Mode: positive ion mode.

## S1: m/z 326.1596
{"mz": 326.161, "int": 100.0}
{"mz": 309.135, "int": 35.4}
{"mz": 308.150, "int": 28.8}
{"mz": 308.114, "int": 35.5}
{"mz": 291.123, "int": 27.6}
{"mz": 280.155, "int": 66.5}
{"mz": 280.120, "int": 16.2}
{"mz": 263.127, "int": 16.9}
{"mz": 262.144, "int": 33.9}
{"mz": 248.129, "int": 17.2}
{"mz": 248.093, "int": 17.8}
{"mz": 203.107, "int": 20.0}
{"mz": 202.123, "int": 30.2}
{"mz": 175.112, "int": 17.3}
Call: Composition C16H24NO6+; not identified further. Estimated probability 1.00. RT = 250 s.
Peak formulas, by exact mass: 175.112 = C12H15O+; 202.123 = C13H16NO+; 203.107 = C13H15O2+; 248.093 = C13H14NO4+; 248.129 = C14H18NO3+; 262.144 = C15H20NO3+; 280.155 = C15H22NO4+; 291.123 = C16H19O5+; 308.150 = C16H22NO5+; 326.161 = C16H24NO6+ precursor

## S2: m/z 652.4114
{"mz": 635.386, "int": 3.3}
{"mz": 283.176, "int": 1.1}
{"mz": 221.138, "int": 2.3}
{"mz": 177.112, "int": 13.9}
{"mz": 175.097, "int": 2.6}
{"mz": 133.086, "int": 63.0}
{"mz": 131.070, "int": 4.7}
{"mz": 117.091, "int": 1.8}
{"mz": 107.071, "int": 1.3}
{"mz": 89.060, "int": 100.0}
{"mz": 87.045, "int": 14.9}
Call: Level 3: C28H58O15 | [M+NH4]+ | HO-PEG14-OH or isomer | OCCOCCOCCOCCOCCOCCOCCOCCOCCOCCOCCOCCOCCOCCO. RT = 280 s.
Peak formulas, by exact mass: 87.045 = C4H7O2+; 89.060 = C4H9O2+; 117.091 = C6H13O2+; 131.070 = C6H11O3+; 133.086 = C6H13O3+; 175.097 = C8H15O4+; 177.112 = C8H17O4+; 635.386 = C28H59O15+

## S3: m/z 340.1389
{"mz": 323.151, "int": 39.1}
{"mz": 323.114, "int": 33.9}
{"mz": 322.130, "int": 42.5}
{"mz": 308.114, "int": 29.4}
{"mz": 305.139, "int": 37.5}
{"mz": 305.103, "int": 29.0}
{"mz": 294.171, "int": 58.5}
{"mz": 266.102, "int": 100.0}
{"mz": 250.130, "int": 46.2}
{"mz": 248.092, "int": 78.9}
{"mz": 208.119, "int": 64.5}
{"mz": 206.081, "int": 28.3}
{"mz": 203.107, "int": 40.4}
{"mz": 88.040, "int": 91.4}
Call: Composition C16H22NO7+; not identified further. Estimated probability 0.99. RT = 256 s.
Peak formulas, by exact mass: 88.040 = C3H6NO2+; 203.107 = C13H15O2+; 206.081 = C11H12NO3+; 208.119 = C8H18NO5+; 248.092 = C13H14NO4+; 266.102 = C13H16NO5+; 305.103 = C16H17O6+; 308.114 = C15H18NO6+; 322.130 = C16H20NO6+; 323.114 = C16H19O7+

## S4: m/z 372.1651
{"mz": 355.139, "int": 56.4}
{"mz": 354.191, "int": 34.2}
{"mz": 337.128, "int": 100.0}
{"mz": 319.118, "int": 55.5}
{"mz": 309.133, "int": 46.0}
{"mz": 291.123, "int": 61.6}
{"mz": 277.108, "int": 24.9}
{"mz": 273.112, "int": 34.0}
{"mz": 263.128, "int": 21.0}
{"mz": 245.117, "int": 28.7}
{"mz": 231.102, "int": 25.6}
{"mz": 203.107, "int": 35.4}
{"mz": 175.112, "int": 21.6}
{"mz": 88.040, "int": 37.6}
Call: Composition C17H26NO8+; not identified further. Estimated probability 1.00. RT = 261 s.
Peak formulas, by exact mass: 175.112 = C12H15O+; 203.107 = C13H15O2+; 231.102 = C14H15O3+; 245.117 = C15H17O3+; 263.128 = C15H19O4+; 273.112 = C16H17O4+; 277.108 = C15H17O5+; 291.123 = C16H19O5+; 309.133 = C16H21O6+; 319.118 = C17H19O6+; 337.128 = C17H21O7+

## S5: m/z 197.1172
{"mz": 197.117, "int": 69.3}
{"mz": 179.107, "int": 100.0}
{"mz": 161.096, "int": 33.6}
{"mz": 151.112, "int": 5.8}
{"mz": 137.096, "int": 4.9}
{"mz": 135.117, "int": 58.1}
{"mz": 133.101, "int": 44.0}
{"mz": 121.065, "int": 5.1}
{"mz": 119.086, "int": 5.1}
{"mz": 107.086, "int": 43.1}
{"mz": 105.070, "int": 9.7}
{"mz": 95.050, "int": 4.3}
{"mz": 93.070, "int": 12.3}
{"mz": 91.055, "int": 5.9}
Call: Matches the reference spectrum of Loliolide. Formula C11H16O3, ion [M+H]+, structure CC1(C)CC(O)CC2(C)OC(=O)C=C12. Compound class: Organoheterocyclic compounds > Benzofurans. RT = 265 s.
Peak formulas, by exact mass: 91.055 = C7H7+; 93.070 = C7H9+; 95.050 = C6H7O+; 105.070 = C8H9+; 107.086 = C8H11+; 119.086 = C9H11+; 121.065 = C8H9O+; 133.101 = C10H13+; 135.117 = C10H15+; 137.096 = C9H13O+; 151.112 = C10H15O+; 161.096 = C11H13O+; 179.107 = C11H15O2+; 197.117 = C11H17O3+ precursor

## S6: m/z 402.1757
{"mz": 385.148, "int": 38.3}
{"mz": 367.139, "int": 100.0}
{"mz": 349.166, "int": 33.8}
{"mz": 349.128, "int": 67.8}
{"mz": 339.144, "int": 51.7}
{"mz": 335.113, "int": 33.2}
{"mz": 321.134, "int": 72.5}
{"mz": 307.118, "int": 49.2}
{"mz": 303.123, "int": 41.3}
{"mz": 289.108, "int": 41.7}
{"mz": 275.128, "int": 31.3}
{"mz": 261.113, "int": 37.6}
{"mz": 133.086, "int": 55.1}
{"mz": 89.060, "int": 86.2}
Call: Composition C18H28NO9+; not identified further. Estimated probability 1.00. RT = 304 s.
Peak formulas, by exact mass: 89.060 = C4H9O2+; 133.086 = C6H13O3+; 261.113 = C15H17O4+; 275.128 = C16H19O4+; 289.108 = C16H17O5+; 303.123 = C17H19O5+; 307.118 = C16H19O6+; 321.134 = C17H21O6+; 335.113 = C17H19O7+; 339.144 = C17H23O7+; 349.128 = C18H21O7+; 367.139 = C18H23O8+

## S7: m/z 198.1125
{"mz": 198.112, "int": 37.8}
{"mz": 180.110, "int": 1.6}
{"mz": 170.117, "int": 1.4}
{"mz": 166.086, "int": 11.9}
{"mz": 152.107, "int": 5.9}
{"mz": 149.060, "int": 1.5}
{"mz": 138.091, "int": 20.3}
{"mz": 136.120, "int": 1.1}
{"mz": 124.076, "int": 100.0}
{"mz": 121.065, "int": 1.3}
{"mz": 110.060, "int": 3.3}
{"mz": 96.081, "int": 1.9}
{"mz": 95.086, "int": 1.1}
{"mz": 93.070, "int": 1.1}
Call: Likely formula C10H15NO3 ([M+H]+, ion C10H16NO3+). Estimated probability 0.73. RT = 302 s.
Peak formulas, by exact mass: 124.076 = C7H10NO+; 138.091 = C8H12NO+; 152.107 = C9H14NO+; 166.086 = C9H12NO2+; 198.112 = C10H16NO3+ precursor

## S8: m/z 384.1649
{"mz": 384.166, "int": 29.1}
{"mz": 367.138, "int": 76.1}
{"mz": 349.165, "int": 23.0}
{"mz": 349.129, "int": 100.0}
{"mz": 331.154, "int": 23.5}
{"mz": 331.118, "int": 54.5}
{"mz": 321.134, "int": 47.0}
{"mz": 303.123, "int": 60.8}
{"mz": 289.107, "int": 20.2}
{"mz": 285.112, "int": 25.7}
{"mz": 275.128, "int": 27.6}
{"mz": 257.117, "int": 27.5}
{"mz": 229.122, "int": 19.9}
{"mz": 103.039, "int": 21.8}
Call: Likely formula C18H22O8 ([M+NH4]+, ion C18H26NO8+). Estimated probability 0.97. RT = 258 s.
Peak formulas, by exact mass: 103.039 = C4H7O3+; 229.122 = C15H17O2+; 257.117 = C16H17O3+; 275.128 = C16H19O4+; 285.112 = C17H17O4+; 289.107 = C16H17O5+; 303.123 = C17H19O5+; 321.134 = C17H21O6+; 349.129 = C18H21O7+; 384.166 = C18H26NO8+ precursor

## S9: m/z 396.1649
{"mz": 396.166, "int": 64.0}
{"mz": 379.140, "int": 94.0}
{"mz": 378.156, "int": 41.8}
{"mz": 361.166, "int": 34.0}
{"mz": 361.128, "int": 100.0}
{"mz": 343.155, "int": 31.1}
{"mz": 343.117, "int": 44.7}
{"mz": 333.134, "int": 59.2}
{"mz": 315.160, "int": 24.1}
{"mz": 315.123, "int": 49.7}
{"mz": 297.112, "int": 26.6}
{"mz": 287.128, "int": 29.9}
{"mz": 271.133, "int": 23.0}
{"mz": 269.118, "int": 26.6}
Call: Composition C19H26NO8+; not identified further. Estimated probability 0.99. RT = 263 s.
Peak formulas, by exact mass: 269.118 = C17H17O3+; 271.133 = C17H19O3+; 287.128 = C17H19O4+; 297.112 = C18H17O4+; 315.123 = C18H19O5+; 333.134 = C18H21O6+; 361.128 = C19H21O7+; 378.156 = C19H24NO7+; 379.140 = C19H23O8+; 396.166 = C19H26NO8+ precursor

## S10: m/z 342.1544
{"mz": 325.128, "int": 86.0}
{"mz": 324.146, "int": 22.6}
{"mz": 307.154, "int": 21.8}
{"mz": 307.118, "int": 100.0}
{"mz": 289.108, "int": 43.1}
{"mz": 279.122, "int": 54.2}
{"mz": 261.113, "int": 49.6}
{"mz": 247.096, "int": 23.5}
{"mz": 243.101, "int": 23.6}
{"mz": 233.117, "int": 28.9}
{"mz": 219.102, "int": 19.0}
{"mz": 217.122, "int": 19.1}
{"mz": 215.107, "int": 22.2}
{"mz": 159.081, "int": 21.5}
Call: Composition C16H24NO7+; not identified further. Estimated probability 1.00. RT = 255 s.
Peak formulas, by exact mass: 159.081 = C11H11O+; 215.107 = C14H15O2+; 217.122 = C14H17O2+; 219.102 = C13H15O3+; 233.117 = C14H17O3+; 261.113 = C15H17O4+; 289.108 = C16H17O5+; 307.118 = C16H19O6+; 324.146 = C16H22NO6+

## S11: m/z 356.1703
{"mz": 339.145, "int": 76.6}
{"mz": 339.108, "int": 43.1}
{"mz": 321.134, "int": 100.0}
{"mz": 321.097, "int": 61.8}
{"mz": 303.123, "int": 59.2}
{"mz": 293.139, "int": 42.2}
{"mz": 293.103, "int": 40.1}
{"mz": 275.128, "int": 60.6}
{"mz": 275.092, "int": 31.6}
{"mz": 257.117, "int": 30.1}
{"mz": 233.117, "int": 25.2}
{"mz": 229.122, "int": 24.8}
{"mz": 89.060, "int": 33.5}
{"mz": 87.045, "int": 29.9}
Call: Likely formula C17H22O7 ([M+NH4]+, ion C17H26NO7+). Estimated probability 0.97. RT = 254 s.
Peak formulas, by exact mass: 87.045 = C4H7O2+; 89.060 = C4H9O2+; 229.122 = C15H17O2+; 233.117 = C14H17O3+; 257.117 = C16H17O3+; 275.092 = C15H15O5+; 275.128 = C16H19O4+; 293.103 = C15H17O6+; 293.139 = C16H21O5+; 303.123 = C17H19O5+; 321.134 = C17H21O6+; 339.145 = C17H23O7+

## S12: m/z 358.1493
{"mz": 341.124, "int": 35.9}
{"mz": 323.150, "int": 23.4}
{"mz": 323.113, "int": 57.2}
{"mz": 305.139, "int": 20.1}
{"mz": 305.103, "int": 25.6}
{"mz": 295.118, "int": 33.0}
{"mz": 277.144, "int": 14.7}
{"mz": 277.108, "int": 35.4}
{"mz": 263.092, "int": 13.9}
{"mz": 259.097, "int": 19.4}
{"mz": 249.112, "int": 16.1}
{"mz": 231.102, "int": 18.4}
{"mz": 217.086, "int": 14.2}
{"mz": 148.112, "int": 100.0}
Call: Composition C16H24NO8+; not identified further. Estimated probability 1.00. RT = 251 s.
Peak formulas, by exact mass: 217.086 = C13H13O3+; 231.102 = C14H15O3+; 249.112 = C14H17O4+; 259.097 = C15H15O4+; 263.092 = C14H15O5+; 277.108 = C15H17O5+; 295.118 = C15H19O6+; 305.103 = C16H17O6+; 323.113 = C16H19O7+; 341.124 = C16H21O8+

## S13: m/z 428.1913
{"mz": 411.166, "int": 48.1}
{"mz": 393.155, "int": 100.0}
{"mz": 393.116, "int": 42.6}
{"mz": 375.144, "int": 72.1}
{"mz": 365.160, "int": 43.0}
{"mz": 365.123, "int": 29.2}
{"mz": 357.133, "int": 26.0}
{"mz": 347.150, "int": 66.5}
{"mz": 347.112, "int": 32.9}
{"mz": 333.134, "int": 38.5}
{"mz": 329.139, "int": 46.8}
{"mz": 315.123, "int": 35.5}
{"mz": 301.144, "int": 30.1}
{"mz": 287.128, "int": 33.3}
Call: Likely formula C20H26O9 ([M+NH4]+, ion C20H30NO9+). Estimated probability 0.97. RT = 293 s.
Peak formulas, by exact mass: 287.128 = C17H19O4+; 301.144 = C18H21O4+; 315.123 = C18H19O5+; 329.139 = C19H21O5+; 333.134 = C18H21O6+; 347.150 = C19H23O6+; 365.160 = C19H25O7+; 375.144 = C20H23O7+; 393.155 = C20H25O8+; 411.166 = C20H27O9+

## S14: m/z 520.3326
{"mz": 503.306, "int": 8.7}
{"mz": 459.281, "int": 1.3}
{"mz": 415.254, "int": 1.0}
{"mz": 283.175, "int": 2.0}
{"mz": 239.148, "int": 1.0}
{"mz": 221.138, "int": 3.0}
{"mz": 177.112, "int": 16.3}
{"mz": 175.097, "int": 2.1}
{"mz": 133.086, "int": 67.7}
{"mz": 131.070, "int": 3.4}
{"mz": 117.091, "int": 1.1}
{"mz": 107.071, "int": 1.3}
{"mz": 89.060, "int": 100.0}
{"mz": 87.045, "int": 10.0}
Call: [M+NH4]+ of undecaethylene glycol (C22H46O12); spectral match. OCCOCCOCCOCCOCCOCCOCCOCCOCCOCCOCCO. RT = 250 s.
Peak formulas, by exact mass: 87.045 = C4H7O2+; 89.060 = C4H9O2+ (piece *CCOCCO); 131.070 = C6H11O3+; 133.086 = C6H13O3+ (piece *CCOCCOCCO); 175.097 = C8H15O4+; 177.112 = C8H17O4+ (piece *CCOCCOCCOCCO); 221.138 = C10H21O5+ (piece *CCOCCOCCOCCOCCO)

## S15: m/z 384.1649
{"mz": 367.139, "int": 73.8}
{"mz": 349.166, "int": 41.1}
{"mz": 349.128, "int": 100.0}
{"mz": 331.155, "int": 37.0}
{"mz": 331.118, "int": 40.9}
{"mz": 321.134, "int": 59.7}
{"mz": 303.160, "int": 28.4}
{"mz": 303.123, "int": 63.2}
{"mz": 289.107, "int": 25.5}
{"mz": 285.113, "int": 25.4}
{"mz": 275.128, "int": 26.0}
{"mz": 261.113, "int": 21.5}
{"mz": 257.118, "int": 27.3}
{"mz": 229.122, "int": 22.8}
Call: Likely formula C18H22O8 ([M+NH4]+, ion C18H26NO8+). Estimated probability 0.98. RT = 294 s.
Peak formulas, by exact mass: 229.122 = C15H17O2+; 257.118 = C16H17O3+; 261.113 = C15H17O4+; 275.128 = C16H19O4+; 285.113 = C17H17O4+; 289.107 = C16H17O5+; 303.123 = C17H19O5+; 321.134 = C17H21O6+; 349.128 = C18H21O7+; 367.139 = C18H23O8+

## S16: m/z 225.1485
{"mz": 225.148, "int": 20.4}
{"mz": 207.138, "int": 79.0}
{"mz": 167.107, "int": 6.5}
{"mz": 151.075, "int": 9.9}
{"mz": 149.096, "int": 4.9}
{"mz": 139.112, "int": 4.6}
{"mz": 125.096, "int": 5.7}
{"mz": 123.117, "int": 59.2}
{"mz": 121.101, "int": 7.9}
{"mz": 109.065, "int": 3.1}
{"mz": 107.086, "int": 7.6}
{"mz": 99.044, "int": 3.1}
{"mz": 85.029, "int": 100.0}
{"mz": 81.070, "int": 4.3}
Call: Likely formula C13H20O3 ([M+H]+, ion C13H21O3+). Estimated probability 0.96. RT = 309 s.
Peak formulas, by exact mass: 81.070 = C6H9+; 85.029 = C4H5O2+; 107.086 = C8H11+; 121.101 = C9H13+; 123.117 = C9H15+; 125.096 = C8H13O+; 139.112 = C9H15O+; 149.096 = C10H13O+; 151.075 = C9H11O2+; 167.107 = C10H15O2+; 207.138 = C13H19O2+; 225.148 = C13H21O3+ precursor

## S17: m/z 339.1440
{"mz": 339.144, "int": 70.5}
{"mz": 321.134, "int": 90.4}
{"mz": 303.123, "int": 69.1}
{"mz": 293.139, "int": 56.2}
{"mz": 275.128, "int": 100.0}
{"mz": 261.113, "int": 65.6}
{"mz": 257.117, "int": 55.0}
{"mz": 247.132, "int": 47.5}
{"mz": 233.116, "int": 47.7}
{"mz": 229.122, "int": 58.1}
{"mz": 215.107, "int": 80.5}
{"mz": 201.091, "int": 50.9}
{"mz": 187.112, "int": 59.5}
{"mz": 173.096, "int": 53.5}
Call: Likely formula C17H22O7 ([M+H]+, ion C17H23O7+). Estimated probability 0.94. RT = 303 s.
Peak formulas, by exact mass: 173.096 = C12H13O+; 187.112 = C13H15O+; 201.091 = C13H13O2+; 215.107 = C14H15O2+; 229.122 = C15H17O2+; 257.117 = C16H17O3+; 261.113 = C15H17O4+; 275.128 = C16H19O4+; 293.139 = C16H21O5+; 303.123 = C17H19O5+; 321.134 = C17H21O6+; 339.144 = C17H23O7+ precursor

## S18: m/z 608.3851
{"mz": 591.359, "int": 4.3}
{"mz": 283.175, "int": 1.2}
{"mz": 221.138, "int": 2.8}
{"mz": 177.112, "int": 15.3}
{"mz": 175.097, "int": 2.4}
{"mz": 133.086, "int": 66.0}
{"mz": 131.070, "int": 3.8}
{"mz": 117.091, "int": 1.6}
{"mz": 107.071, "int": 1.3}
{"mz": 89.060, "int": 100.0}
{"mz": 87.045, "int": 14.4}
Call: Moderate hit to HO-PEG13-OH, OCCOCCOCCOCCOCCOCCOCCOCCOCCOCCOCCOCCOCCO; C26H54O14 as [M+NH4]+. The formula is firmer than the structure. RT = 271 s.
Peak formulas, by exact mass: 87.045 = C4H7O2+; 89.060 = C4H9O2+; 117.091 = C6H13O2+; 133.086 = C6H13O3+; 177.112 = C8H17O4+; 221.138 = C10H21O5+

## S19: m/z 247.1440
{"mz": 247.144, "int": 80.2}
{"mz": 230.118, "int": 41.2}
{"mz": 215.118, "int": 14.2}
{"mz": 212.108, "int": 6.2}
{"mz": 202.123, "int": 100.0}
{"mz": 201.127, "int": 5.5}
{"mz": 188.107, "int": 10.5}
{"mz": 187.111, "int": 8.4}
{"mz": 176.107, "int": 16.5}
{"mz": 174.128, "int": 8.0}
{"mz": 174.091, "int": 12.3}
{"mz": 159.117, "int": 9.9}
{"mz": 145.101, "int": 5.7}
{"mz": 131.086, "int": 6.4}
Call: Composition C14H19N2O2+; not identified further. Estimated probability 1.00. RT = 302 s.
Peak formulas, by exact mass: 131.086 = C10H11+; 145.101 = C11H13+; 159.117 = C12H15+; 174.091 = C11H12NO+; 174.128 = C12H16N+; 176.107 = C11H14NO+; 188.107 = C12H14NO+; 202.123 = C13H16NO+; 212.108 = C14H14NO+; 215.118 = C13H15N2O+; 230.118 = C14H16NO2+; 247.144 = C14H19N2O2+ precursor

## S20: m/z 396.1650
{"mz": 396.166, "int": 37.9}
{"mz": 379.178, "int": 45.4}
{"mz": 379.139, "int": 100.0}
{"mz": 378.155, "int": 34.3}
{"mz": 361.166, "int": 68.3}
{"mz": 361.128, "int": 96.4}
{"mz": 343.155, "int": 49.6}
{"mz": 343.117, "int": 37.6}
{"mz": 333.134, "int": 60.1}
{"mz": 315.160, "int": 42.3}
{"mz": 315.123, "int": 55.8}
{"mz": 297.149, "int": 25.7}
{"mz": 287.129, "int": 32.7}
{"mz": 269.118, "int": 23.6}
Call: Composition C19H26NO8+; not identified further. Estimated probability 0.99. RT = 303 s.
Peak formulas, by exact mass: 269.118 = C17H17O3+; 287.129 = C17H19O4+; 315.123 = C18H19O5+; 333.134 = C18H21O6+; 378.155 = C19H24NO7+; 379.139 = C19H23O8+; 396.166 = C19H26NO8+ precursor

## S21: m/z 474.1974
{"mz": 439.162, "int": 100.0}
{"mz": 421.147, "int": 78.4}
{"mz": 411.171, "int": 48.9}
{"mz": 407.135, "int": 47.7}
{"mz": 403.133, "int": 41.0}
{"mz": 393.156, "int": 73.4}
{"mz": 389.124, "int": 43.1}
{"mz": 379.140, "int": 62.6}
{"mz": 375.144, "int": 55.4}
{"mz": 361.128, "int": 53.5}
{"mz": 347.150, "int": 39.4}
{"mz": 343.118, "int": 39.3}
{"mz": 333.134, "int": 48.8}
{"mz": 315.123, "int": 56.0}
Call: Composition C21H32NO11+; not identified further. Estimated probability 0.95. RT = 301 s.
Peak formulas, by exact mass: 315.123 = C18H19O5+; 333.134 = C18H21O6+; 343.118 = C19H19O6+; 347.150 = C19H23O6+; 379.140 = C19H23O8+; 389.124 = C20H21O8+; 393.156 = C20H25O8+; 407.135 = C20H23O9+; 439.162 = C21H27O10+

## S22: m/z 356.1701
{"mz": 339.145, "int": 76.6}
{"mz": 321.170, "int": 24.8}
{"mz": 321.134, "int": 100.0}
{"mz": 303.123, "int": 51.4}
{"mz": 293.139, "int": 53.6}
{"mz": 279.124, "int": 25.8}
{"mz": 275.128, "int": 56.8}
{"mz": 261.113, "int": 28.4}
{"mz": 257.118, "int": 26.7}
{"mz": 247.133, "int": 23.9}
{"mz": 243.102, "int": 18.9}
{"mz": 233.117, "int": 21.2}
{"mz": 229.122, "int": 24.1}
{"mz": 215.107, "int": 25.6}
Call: Likely formula C17H22O7 ([M+NH4]+, ion C17H26NO7+). Estimated probability 0.98. RT = 309 s.
Peak formulas, by exact mass: 215.107 = C14H15O2+; 229.122 = C15H17O2+; 243.102 = C15H15O3+; 247.133 = C15H19O3+; 257.118 = C16H17O3+; 261.113 = C15H17O4+; 275.128 = C16H19O4+; 279.124 = C15H19O5+; 293.139 = C16H21O5+; 303.123 = C17H19O5+; 321.134 = C17H21O6+; 339.145 = C17H23O7+

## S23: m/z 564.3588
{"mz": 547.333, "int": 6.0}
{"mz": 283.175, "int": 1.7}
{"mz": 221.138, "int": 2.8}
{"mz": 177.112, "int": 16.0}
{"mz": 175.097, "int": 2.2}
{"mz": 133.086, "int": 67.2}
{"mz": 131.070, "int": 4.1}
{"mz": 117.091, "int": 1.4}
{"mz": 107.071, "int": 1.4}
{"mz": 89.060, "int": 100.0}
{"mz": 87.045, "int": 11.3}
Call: Putatively dodecaethylene glycol (C24H50O13, [M+NH4]+): OCCOCCOCCOCCOCCOCCOCCOCCOCCOCCOCCOCCO. RT = 260 s.
Peak formulas, by exact mass: 87.045 = C4H7O2+; 89.060 = C4H9O2+ (piece *CCOCCO); 117.091 = C6H13O2+; 131.070 = C6H11O3+; 133.086 = C6H13O3+ (piece *CCOCCOCCO); 175.097 = C8H15O4+; 177.112 = C8H17O4+ (piece *CCOCCOCCOCCO); 221.138 = C10H21O5+ (piece *CCOCCOCCOCCOCCO); 547.333 = C24H51O13+

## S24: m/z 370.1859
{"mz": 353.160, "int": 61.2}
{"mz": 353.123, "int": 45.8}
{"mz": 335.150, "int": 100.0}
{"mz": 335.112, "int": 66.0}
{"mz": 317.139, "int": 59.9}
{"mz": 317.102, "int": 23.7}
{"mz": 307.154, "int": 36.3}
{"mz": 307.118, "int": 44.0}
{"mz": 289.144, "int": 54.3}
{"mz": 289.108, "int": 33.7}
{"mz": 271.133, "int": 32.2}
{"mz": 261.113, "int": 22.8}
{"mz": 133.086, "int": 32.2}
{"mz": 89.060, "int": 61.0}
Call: Likely formula C18H24O7 ([M+NH4]+, ion C18H28NO7+). Estimated probability 0.98. RT = 300 s.
Peak formulas, by exact mass: 89.060 = C4H9O2+; 133.086 = C6H13O3+; 261.113 = C15H17O4+; 271.133 = C17H19O3+; 289.108 = C16H17O5+; 289.144 = C17H21O4+; 307.118 = C16H19O6+; 307.154 = C17H23O5+; 317.139 = C18H21O5+; 335.150 = C18H23O6+; 353.160 = C18H25O7+

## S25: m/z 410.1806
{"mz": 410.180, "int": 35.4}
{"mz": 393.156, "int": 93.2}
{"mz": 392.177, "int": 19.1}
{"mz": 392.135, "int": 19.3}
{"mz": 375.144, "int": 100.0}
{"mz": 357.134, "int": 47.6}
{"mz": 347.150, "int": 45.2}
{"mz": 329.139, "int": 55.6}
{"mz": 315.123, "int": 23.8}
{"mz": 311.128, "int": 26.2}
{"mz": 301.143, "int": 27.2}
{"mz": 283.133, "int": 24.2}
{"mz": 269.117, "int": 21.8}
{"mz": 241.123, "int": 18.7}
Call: Likely formula C20H24O8 ([M+NH4]+, ion C20H28NO8+). Estimated probability 0.95. RT = 288 s.
Peak formulas, by exact mass: 241.123 = C16H17O2+; 269.117 = C17H17O3+; 283.133 = C18H19O3+; 329.139 = C19H21O5+; 347.150 = C19H23O6+; 357.134 = C20H21O6+; 375.144 = C20H23O7+; 393.156 = C20H25O8+; 410.180 = C20H28NO8+ precursor

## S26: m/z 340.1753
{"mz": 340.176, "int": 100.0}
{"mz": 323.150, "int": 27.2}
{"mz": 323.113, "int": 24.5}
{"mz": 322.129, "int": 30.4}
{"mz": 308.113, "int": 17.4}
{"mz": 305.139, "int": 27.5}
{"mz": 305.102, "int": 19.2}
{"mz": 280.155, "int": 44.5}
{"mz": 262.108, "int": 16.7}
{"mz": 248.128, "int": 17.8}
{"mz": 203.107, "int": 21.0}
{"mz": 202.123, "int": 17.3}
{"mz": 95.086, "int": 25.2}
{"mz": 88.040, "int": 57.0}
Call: Composition C17H26NO6+; not identified further. Estimated probability 1.00. RT = 272 s.
Peak formulas, by exact mass: 88.040 = C3H6NO2+; 95.086 = C7H11+; 202.123 = C13H16NO+; 203.107 = C13H15O2+; 262.108 = C14H16NO4+; 280.155 = C15H22NO4+; 305.139 = C17H21O5+; 323.150 = C17H23O6+; 340.176 = C17H26NO6+ precursor

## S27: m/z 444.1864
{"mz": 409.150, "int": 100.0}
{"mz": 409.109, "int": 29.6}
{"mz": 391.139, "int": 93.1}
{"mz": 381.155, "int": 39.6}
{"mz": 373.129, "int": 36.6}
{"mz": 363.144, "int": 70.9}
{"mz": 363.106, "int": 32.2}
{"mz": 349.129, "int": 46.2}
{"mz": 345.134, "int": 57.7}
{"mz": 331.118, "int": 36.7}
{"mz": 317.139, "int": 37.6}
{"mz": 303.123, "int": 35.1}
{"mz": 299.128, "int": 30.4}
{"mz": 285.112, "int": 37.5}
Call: Likely formula C20H26O10 ([M+NH4]+, ion C20H30NO10+). Estimated probability 0.98. RT = 261 s.
Peak formulas, by exact mass: 285.112 = C17H17O4+; 299.128 = C18H19O4+; 303.123 = C17H19O5+; 317.139 = C18H21O5+; 331.118 = C18H19O6+; 345.134 = C19H21O6+; 349.129 = C18H21O7+; 363.144 = C19H23O7+; 373.129 = C20H21O7+; 381.155 = C19H25O8+; 391.139 = C20H23O8+; 409.150 = C20H25O9+

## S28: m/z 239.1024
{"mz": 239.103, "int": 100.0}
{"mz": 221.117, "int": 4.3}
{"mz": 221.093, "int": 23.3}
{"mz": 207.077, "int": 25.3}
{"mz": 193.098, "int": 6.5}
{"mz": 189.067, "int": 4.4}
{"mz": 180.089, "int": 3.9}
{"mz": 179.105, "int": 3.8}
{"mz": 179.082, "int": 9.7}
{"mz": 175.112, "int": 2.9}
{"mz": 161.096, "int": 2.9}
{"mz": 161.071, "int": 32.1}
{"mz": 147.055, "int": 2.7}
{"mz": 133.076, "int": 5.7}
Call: Likely formula C11H14N2O4 ([M+H]+, ion C11H15N2O4+). Estimated probability 0.97. RT = 249 s.
Candidates for C11H14N2O4 [M+H]+, with the chance of each: 3-[5-(3-methoxy-3-oxopropyl)pyrazin-2-yl]propanoic acid, COC(=O)CCc1cnc(CCC(=O)O)cn1, p=17%; none of these, p=83%
Peak formulas, by exact mass: 133.076 = C8H9N2+; 147.055 = C8H7N2O+; 161.071 = C9H9N2O+; 179.082 = C9H11N2O2+; 180.089 = C9H12N2O2+•; 189.067 = C10H9N2O2+; 193.098 = C10H13N2O2+; 207.077 = C10H11N2O3+; 221.093 = C11H13N2O3+; 239.103 = C11H15N2O4+ precursor

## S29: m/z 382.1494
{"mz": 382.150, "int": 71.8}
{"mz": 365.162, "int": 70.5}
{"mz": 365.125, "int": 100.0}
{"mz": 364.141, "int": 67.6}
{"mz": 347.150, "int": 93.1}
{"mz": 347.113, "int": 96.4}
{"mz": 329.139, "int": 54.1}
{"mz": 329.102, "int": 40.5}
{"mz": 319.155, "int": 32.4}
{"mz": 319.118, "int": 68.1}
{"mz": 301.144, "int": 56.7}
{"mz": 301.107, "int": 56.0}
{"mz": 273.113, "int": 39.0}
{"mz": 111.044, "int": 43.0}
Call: Composition C18H24NO8+; not identified further. Estimated probability 1.00. RT = 253 s.
Peak formulas, by exact mass: 111.044 = C6H7O2+; 273.113 = C16H17O4+; 319.118 = C17H19O6+; 347.113 = C18H19O7+; 365.125 = C18H21O8+; 382.150 = C18H24NO8+ precursor

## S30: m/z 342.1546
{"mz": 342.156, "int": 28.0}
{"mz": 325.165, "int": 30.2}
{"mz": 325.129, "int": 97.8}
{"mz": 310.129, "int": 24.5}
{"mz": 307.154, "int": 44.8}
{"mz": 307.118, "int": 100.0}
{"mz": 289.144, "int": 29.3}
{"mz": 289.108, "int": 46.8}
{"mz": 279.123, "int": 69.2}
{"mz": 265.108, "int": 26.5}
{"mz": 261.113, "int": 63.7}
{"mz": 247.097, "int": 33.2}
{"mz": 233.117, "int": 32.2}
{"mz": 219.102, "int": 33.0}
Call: Likely formula C16H20O7 ([M+NH4]+, ion C16H24NO7+). Estimated probability 0.96. RT = 306 s.
Peak formulas, by exact mass: 219.102 = C13H15O3+; 233.117 = C14H17O3+; 247.097 = C14H15O4+; 261.113 = C15H17O4+; 265.108 = C14H17O5+; 279.123 = C15H19O5+; 289.108 = C16H17O5+; 307.118 = C16H19O6+; 325.129 = C16H21O7+; 342.156 = C16H24NO7+ precursor

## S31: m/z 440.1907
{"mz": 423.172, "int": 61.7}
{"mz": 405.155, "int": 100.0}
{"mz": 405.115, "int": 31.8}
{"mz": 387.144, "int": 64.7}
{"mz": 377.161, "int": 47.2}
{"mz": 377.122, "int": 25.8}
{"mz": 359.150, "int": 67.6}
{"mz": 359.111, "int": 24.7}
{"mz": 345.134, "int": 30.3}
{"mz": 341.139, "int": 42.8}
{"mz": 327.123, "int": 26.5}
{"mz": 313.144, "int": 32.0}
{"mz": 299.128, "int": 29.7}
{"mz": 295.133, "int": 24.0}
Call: Likely formula C21H26O9 ([M+NH4]+, ion C21H30NO9+). Estimated probability 0.95. RT = 292 s.
Peak formulas, by exact mass: 295.133 = C19H19O3+; 299.128 = C18H19O4+; 313.144 = C19H21O4+; 327.123 = C19H19O5+; 341.139 = C20H21O5+; 345.134 = C19H21O6+; 359.150 = C20H23O6+; 377.161 = C20H25O7+; 387.144 = C21H23O7+; 405.155 = C21H25O8+

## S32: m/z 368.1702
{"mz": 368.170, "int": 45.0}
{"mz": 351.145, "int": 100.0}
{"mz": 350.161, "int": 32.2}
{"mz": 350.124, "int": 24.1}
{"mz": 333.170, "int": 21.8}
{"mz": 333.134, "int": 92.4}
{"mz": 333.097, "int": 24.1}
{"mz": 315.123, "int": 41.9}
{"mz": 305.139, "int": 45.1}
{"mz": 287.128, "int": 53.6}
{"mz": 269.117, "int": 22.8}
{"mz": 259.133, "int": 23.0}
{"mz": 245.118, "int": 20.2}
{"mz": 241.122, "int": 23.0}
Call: Composition C18H26NO7+; not identified further. Estimated probability 1.00. RT = 280 s.
Peak formulas, by exact mass: 241.122 = C16H17O2+; 245.118 = C15H17O3+; 259.133 = C16H19O3+; 269.117 = C17H17O3+; 287.128 = C17H19O4+; 305.139 = C17H21O5+; 315.123 = C18H19O5+; 333.134 = C18H21O6+; 350.161 = C18H24NO6+; 351.145 = C18H23O7+; 368.170 = C18H26NO7+ precursor

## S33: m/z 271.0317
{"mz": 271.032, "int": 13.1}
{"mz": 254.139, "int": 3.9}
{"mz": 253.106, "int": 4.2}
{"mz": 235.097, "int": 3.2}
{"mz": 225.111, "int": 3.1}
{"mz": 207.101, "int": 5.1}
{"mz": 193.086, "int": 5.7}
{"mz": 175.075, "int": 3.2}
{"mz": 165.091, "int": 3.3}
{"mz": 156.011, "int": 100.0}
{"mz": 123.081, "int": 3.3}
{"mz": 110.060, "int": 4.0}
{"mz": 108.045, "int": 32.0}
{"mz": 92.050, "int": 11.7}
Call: sulfamethizole, Cc1nnc(NS(=O)(=O)c2ccc(N)cc2)s1; C9H10N4O2S2, [M+H]+. No standard was run. Class: Benzene and substituted derivatives. Estimated probability 0.96. RT = 252 s.
Candidates for C9H10N4O2S2 [M+H]+, with the chance of each: sulfamethizole, Cc1nnc(NS(=O)(=O)c2ccc(N)cc2)s1, p=96%; none of these, p=4%
Peak formulas, by exact mass: 92.050 = C6H6N+ (piece *c1ccc(N)cc1); 108.045 = C6H6NO+; 110.060 = C6H8NO+; 156.011 = C6H6NO2S+ (piece *S(=O)(=O)c1ccc(N)cc1); 271.032 = C9H11N4O2S2+ precursor

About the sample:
Source given for the study: environmental samples
Mass spectrometer: Q Exactive
Preparation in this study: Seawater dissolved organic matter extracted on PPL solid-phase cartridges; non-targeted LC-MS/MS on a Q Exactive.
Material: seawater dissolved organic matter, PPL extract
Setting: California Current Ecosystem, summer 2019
Extract: PPL solid-phase extraction
Study: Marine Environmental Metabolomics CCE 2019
